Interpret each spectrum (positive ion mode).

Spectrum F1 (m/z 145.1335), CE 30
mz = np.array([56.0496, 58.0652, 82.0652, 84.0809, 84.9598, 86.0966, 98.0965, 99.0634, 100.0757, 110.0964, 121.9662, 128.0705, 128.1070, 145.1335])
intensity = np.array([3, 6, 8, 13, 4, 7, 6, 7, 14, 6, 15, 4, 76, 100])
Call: Composition C7H17N2O+; not identified further. Estimated probability 0.99.
Peak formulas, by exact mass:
  145.1335 = C7H17N2O+ (precursor)
  128.1070 = C7H14NO+ loss of NH3
  110.0964 = C7H12N+ loss of H2O + NH3
  100.0757 = C5H10NO+ loss of C2H7N
  98.0965 = C6H12N+ loss of CH5NO
  86.0966 = C5H12N+ loss of C2H5NO
  84.0809 = C5H10N+ loss of C2H7NO
  82.0652 = C5H8N+ loss of C2H9NO
  58.0652 = C3H8N+ loss of C4H9NO
  56.0496 = C3H6N+ loss of C4H11NO

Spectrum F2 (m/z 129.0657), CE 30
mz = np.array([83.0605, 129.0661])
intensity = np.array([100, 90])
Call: Composition C5H9N2O2+; not identified further. Estimated probability 1.00.
Candidates, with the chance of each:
  Glutamine, NC(=O)CCC(N)C(=O)O as [M+H-H2O]+ 0.30
  2-Amino-4-cyanobutanoic acid, N#CCCC(N)C(=O)O as [M+H]+ 0.17
  5-amino-3,4-dihydro-2H-pyrrole-2-carboxylic acid, NC1=NC(C(=O)O)CC1 as [M+H]+ 0.06
  something else 0.47
Peak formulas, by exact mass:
  129.0661 = C5H9N2O2+ (precursor)
  83.0605 = C4H7N2+ loss of CH2O2

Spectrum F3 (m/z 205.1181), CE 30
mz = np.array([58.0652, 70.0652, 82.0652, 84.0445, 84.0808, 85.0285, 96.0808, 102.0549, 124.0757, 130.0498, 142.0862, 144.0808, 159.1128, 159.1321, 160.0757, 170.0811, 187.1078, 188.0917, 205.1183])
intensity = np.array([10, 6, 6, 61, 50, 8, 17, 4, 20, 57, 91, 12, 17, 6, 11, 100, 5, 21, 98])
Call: Likely formula C8H16N2O4 ([M+H]+, ion C8H17N2O4+). Class: Carboxylic acids and derivatives. Estimated probability 0.93.
Peak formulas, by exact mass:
  205.1183 = C8H17N2O4+ (precursor)
  188.0917 = C8H14NO4+ loss of NH3
  187.1078 = C8H15N2O3+ loss of H2O
  170.0811 = C8H12NO3+ loss of H2O + NH3
  159.1128 = C7H15N2O2+ loss of CH2O2
  142.0862 = C7H12NO2+ loss of CH5NO2
  130.0498 = C5H8NO3+ loss of C3H9NO
  124.0757 = C7H10NO+ loss of CH7NO3
  102.0549 = C4H8NO2+ loss of C4H9NO2
  96.0808 = C6H10N+ loss of C2H7NO4
  85.0285 = C4H5O2+ loss of C4H12N2O2
  84.0808 = C5H10N+ loss of C3H7NO4
  84.0445 = C4H6NO+ loss of C4H11NO3
  82.0652 = C5H8N+ loss of C3H9NO4
  70.0652 = C4H8N+ loss of C4H9NO4
  58.0652 = C3H8N+ loss of C5H9NO4

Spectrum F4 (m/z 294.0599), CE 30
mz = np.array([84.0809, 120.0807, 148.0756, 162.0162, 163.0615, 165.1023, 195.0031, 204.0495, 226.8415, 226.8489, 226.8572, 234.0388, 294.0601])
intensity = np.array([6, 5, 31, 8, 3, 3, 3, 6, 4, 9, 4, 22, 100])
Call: Likely formula C9H13N5O4 ([M+K]+, ion C9H13KN5O4+). Class: Pteridines and derivatives. This ion alone may not settle the call. Estimated probability 0.92.
Peak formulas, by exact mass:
  294.0601 = C9H13KN5O4+ (precursor)
  234.0388 = C7H9KN5O2+ loss of C2H4O2
  163.0615 = C7H7N4O+ loss of C2H6KNO3
  162.0162 = C3H9KNO4+ loss of C6H4N4
  84.0809 = C5H10N+

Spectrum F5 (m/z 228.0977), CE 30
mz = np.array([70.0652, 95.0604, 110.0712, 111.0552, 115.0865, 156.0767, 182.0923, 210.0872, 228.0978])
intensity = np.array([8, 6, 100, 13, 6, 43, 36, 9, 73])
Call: Composition C9H14N3O4+; not identified further. Class: Carboxylic acids and derivatives. Estimated probability 1.00.
Peak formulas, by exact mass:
  228.0978 = C9H14N3O4+ (precursor)
  210.0872 = C9H12N3O3+ loss of H2O
  182.0923 = C8H12N3O2+ loss of CH2O2
  156.0767 = C6H10N3O2+ loss of C3H4O2
  115.0865 = C5H11N2O+ loss of C4H3NO3
  111.0552 = C5H7N2O+ loss of C4H7NO3
  110.0712 = C5H8N3+ loss of C4H6O4
  95.0604 = C5H7N2+ loss of C4H7NO4
  70.0652 = C4H8N+ loss of C5H6N2O4

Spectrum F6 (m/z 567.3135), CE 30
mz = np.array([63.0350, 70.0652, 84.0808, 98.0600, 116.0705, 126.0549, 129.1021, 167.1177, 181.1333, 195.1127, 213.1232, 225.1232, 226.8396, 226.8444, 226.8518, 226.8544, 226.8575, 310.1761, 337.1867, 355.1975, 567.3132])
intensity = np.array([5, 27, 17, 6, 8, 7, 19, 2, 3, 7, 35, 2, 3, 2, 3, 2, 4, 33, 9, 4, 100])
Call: Likely formula C26H42N6O8 ([M+H]+, ion C26H43N6O8+). Class: Polypeptides. Estimated probability 1.00.
Candidates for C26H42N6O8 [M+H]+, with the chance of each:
  NCCCCC(NC(=O)C(N)CCC(=O)O)C(=O)N1CCCC1C(=O)N1CCCC1C(=O)N1CCCC1C(=O)O (in silico) 0.11
  something else 0.89
Peak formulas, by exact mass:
  567.3132 = C26H43N6O8+ (precursor)
  355.1975 = C16H27N4O5+
  337.1867 = C16H25N4O4+
  310.1761 = C15H24N3O4+
  225.1232 = C11H17N2O3+
  213.1232 = C10H17N2O3+
  195.1127 = C10H15N2O2+
  181.1333 = C10H17N2O+
  167.1177 = C9H15N2O+
  129.1021 = C6H13N2O+
  126.0549 = C6H8NO2+
  116.0705 = C5H10NO2+
  98.0600 = C5H8NO+
  84.0808 = C5H10N+
  70.0652 = C4H8N+

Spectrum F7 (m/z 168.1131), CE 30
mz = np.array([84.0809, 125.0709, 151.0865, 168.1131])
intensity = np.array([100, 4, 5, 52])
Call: Composition C8H14N3O+; not identified further. Estimated probability 0.98.
Peak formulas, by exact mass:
  168.1131 = C8H14N3O+ (precursor)
  151.0865 = C8H11N2O+ loss of NH3
  125.0709 = C6H9N2O+ loss of C2H5N
  84.0809 = C5H10N+ loss of C3H4N2O

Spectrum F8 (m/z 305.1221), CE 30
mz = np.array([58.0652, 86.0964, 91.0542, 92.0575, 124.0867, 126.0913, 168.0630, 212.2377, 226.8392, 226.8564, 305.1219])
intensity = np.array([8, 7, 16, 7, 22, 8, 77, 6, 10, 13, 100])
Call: Likely formula C12H18N4O4 ([M+Na]+, ion C12H18N4NaO4+). Estimated probability 0.99.
Peak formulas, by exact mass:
  305.1219 = C12H18N4NaO4+ (precursor)
  168.0630 = C6H11NNaO3+ loss of C6H7N3O
  126.0913 = C7H12NO+ loss of C5H6N3NaO3
  124.0867 = C6H10N3+ loss of C6H8NNaO4
  91.0542 = C7H7+
  86.0964 = C5H12N+
  58.0652 = C3H8N+
